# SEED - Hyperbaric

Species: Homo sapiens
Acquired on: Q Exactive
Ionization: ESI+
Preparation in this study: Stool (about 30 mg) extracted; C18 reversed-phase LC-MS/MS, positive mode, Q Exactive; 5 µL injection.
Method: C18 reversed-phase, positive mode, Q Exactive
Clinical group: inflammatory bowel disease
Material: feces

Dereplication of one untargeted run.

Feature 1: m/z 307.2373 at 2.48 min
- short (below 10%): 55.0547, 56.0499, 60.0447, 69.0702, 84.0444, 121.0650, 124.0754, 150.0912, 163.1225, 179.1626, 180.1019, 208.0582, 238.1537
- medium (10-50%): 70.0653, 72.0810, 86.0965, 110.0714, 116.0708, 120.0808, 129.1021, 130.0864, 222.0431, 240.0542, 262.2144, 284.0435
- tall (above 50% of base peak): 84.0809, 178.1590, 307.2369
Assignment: Composition C18H31N2O2+; not identified further. Class: Carboxylic acids and derivatives. (p = 0.98)

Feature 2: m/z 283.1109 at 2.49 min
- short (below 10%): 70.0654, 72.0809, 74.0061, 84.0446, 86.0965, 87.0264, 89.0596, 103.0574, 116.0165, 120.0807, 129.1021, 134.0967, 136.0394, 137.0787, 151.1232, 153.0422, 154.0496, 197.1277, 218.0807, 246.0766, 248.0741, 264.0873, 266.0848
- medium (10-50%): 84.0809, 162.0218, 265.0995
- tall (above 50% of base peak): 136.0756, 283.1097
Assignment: Likely formula C13H18N2O3S ([M+H]+, ion C13H19N2O3S+). (p = 0.80)

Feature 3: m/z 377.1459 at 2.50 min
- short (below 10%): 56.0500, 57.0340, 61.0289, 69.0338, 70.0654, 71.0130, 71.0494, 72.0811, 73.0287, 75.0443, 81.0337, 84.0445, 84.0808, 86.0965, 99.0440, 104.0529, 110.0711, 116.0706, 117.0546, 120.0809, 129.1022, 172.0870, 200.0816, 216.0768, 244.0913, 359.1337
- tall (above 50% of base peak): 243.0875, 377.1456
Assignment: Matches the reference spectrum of Riboflavin. Formula C17H20N4O6, ion [M+H]+, structure Cc1cc2nc3c(=O)[nH]c(=O)nc-3n(CC(O)C(O)C(O)CO)c2cc1C.
